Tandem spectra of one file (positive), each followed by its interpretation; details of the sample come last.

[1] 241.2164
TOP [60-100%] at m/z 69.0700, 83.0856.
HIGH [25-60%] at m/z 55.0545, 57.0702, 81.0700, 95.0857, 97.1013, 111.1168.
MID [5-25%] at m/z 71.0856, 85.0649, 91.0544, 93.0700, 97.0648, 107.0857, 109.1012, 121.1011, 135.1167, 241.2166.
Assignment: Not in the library, but it fragments like FA 14:1 offset by +14.0157 = +CH2. (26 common, 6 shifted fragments) Ion C15H29O2+, neutral C15H28O2. Most simply one more CH2 (methylated form or homolog), position undetermined. Treat the relationship as a lead only. tR 386 s.
Peak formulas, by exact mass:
  241.2166 C15H29O2+ (precursor)
  111.1168 C8H15+ (C7H14O2 lost)
  109.1012 C8H13+ (C7H16O2 lost)
  107.0857 C8H11+ (C7H18O2 lost)
  97.1013 C7H13+ (C8H16O2 lost)
  97.0648 C6H9O+ (C9H20O lost)
  95.0857 C7H11+ (C8H18O2 lost)
  93.0700 C7H9+ (C8H20O2 lost)
  85.0649 C5H9O+ (C10H20O lost)
  83.0856 C6H11+ (C9H18O2 lost)
  81.0700 C6H9+ (C9H20O2 lost)
  71.0856 C5H11+ (C10H18O2 lost)
  69.0700 C5H9+ (C10H20O2 lost)
  57.0702 C4H9+ (C11H20O2 lost)
  55.0545 C4H7+ (C11H22O2 lost)

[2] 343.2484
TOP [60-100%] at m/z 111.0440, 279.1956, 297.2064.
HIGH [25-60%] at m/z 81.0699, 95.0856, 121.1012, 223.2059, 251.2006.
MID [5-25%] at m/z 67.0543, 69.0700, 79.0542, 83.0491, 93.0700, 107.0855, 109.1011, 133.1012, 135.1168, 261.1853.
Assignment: Ion C19H35O5+, likely [M+H]+ of C19H34O5; structure open. Likely class: Fatty Acyls. (p = 0.96). tR 390 s.
Peak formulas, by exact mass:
  297.2064 C17H29O4+ (C2H6O lost)
  279.1956 C17H27O3+ (C2H8O2 lost)
  261.1853 C17H25O2+ (C2H10O3 lost)
  251.2006 C16H27O2+ (C3H8O3 lost)
  223.2059 C15H27O+ (C4H8O4 lost)
  135.1168 C10H15+
  133.1012 C10H13+
  111.0440 C6H7O2+
  109.1011 C8H13+
  107.0855 C8H11+
  95.0856 C7H11+
  93.0700 C7H9+
  83.0491 C5H7O+
  81.0699 C6H9+
  79.0542 C6H7+
  69.0700 C5H9+
  67.0543 C5H7+

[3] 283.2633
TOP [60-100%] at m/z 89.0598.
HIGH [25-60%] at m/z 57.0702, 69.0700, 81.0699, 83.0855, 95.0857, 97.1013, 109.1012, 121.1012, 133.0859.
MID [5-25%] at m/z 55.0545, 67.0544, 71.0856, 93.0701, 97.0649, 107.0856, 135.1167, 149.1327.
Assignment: Ion C18H35O2+, likely [M+H]+ of C18H34O2; structure open. (p = 0.80). tR 384 s.
Peak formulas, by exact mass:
  149.1327 C11H17+ (C7H18O2 lost)
  135.1167 C10H15+ (C8H20O2 lost)
  109.1012 C8H13+ (C10H22O2 lost)
  107.0856 C8H11+ (C10H24O2 lost)
  97.1013 C7H13+ (C11H22O2 lost)
  97.0649 C6H9O+ (C12H26O lost)
  95.0857 C7H11+ (C11H24O2 lost)
  93.0701 C7H9+ (C11H26O2 lost)
  83.0855 C6H11+
  81.0699 C6H9+
  71.0856 C5H11+
  69.0700 C5H9+
  67.0544 C5H7+
  57.0702 C4H9+
  55.0545 C4H7+

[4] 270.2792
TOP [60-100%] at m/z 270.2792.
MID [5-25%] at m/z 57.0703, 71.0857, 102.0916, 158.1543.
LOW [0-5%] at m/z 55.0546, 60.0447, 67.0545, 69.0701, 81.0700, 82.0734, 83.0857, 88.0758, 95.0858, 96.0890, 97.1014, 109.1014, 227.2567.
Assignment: Ion C17H36NO+, likely [M+H]+ of C17H35NO; structure open. (p = 0.97). tR 392 s.
Possible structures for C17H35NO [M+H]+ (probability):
  N-(2-ethylhexyl)-3,5,5-trimethylhexanamide, CCCCC(CC)CNC(=O)CC(C)CC(C)(C)C: 14%
  CCCCCCCCNC(=O)CC(C)CC(C)(C)C (in silico): 3%
  not listed: 83%
Peak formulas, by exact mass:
  270.2792 C17H36NO+ (precursor)
  158.1543 C9H20NO+ (C8H16 lost)
  109.1014 C8H13+ (C9H23NO lost)
  102.0916 C5H12NO+ (C12H24 lost)
  97.1014 C7H13+ (C10H23NO lost)
  95.0858 C7H11+ (C10H25NO lost)
  88.0758 C4H10NO+ (C13H26 lost)
  83.0857 C6H11+ (C11H25NO lost)
  81.0700 C6H9+ (C11H27NO lost)
  71.0857 C5H11+ (C12H25NO lost)
  69.0701 C5H9+
  67.0545 C5H7+
  60.0447 C2H6NO+
  57.0703 C4H9+
  55.0546 C4H7+

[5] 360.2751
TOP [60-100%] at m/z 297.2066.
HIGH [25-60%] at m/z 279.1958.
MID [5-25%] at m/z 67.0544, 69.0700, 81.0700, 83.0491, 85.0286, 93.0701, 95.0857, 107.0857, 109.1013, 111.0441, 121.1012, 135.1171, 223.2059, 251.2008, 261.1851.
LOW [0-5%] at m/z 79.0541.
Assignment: Ion C19H38NO5+, likely [M+NH4]+ of C19H34O5; structure open. (p = 0.94). tR 387 s.
Peak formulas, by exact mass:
  297.2066 C17H29O4+ (C2H9NO lost)
  279.1958 C17H27O3+ (C2H11NO2 lost)
  261.1851 C17H25O2+ (C2H13NO3 lost)
  251.2008 C16H27O2+ (C3H11NO3 lost)
  223.2059 C15H27O+ (C4H11NO4 lost)
  135.1171 C10H15+
  111.0441 C6H7O2+
  109.1013 C8H13+
  107.0857 C8H11+
  95.0857 C7H11+
  93.0701 C7H9+
  85.0286 C4H5O2+
  83.0491 C5H7O+
  81.0700 C6H9+
  79.0541 C6H7+
  69.0700 C5H9+
  67.0544 C5H7+

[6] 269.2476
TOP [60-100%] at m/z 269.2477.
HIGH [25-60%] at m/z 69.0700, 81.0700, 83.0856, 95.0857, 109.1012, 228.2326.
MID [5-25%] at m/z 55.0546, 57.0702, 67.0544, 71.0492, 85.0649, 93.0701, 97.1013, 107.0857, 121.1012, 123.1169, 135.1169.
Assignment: Composition C17H33O2+; not identified further. (p = 1.00). tR 390 s.
Peak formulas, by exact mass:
  269.2477 C17H33O2+ (precursor)
  135.1169 C10H15+ (C7H18O2 lost)
  123.1169 C9H15+ (C8H18O2 lost)
  109.1012 C8H13+ (C9H20O2 lost)
  107.0857 C8H11+ (C9H22O2 lost)
  97.1013 C7H13+ (C10H20O2 lost)
  95.0857 C7H11+ (C10H22O2 lost)
  93.0701 C7H9+ (C10H24O2 lost)
  85.0649 C5H9O+ (C12H24O lost)
  83.0856 C6H11+ (C11H22O2 lost)
  81.0700 C6H9+ (C11H24O2 lost)
  71.0492 C4H7O+ (C13H26O lost)
  69.0700 C5H9+
  67.0544 C5H7+
  57.0702 C4H9+
  55.0546 C4H7+

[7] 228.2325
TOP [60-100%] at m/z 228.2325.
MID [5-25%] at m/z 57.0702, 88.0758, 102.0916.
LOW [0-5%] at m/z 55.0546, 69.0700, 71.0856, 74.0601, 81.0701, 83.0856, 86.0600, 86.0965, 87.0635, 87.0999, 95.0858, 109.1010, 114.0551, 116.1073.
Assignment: Composition C14H30NO+; not identified further. (p = 1.00). tR 390 s.
Peak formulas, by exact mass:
  228.2325 C14H30NO+ (precursor)
  116.1073 C6H14NO+ (C8H16 lost)
  109.1010 C8H13+ (C6H17NO lost)
  102.0916 C5H12NO+ (C9H18 lost)
  95.0858 C7H11+ (C7H19NO lost)
  88.0758 C4H10NO+ (C10H20 lost)
  86.0965 C5H12N+ (C9H18O lost)
  86.0600 C4H8NO+ (C10H22 lost)
  83.0856 C6H11+ (C8H19NO lost)
  81.0701 C6H9+ (C8H21NO lost)
  74.0601 C3H8NO+ (C11H22 lost)
  71.0856 C5H11+ (C9H19NO lost)
  69.0700 C5H9+ (C9H21NO lost)
  57.0702 C4H9+ (C10H21NO lost)
  55.0546 C4H7+ (C10H23NO lost)

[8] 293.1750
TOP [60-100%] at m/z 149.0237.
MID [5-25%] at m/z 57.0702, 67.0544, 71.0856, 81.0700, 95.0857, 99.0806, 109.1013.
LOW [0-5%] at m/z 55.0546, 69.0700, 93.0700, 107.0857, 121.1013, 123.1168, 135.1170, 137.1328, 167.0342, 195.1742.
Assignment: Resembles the [M+H]+ spectrum of Dibutyl phthalate (CCCCOC(=O)c1ccccc1C(=O)OCCCC, m/z 279.1591); the precursor differs by +CH2. (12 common, 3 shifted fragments) Formula C17H24O4, [M+H]+. The scaffold is a hypothesis. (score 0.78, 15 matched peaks). tR 383 s.
Peak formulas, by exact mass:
  167.0342 C8H7O4+ (C9H18 lost)
  149.0237 C8H5O3+ (C9H20O lost)
  137.1328 C10H17+ (C7H8O4 lost)
  135.1170 C10H15+ (C7H10O4 lost)
  123.1168 C9H15+ (C8H10O4 lost)
  109.1013 C8H13+ (C9H12O4 lost)
  107.0857 C8H11+ (C9H14O4 lost)
  95.0857 C7H11+ (C10H14O4 lost)
  93.0700 C7H9+
  81.0700 C6H9+
  69.0700 C5H9+
  67.0544 C5H7+
  55.0546 C4H7+

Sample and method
Source given for the study: community of bacterial strains
Instrument: Q Exactive Plus
Study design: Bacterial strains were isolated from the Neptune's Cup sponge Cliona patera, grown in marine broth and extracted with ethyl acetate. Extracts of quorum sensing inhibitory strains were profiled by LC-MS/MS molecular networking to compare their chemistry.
Run details: method: Q Exactive Plus, C18, positive mode; material: bacterial culture ethyl acetate extract; medium: marine broth; extract: ethyl acetate; setting: sponge outer cup
Title: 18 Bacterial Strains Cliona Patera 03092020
Keywords: bacteria, marine, cliona patera
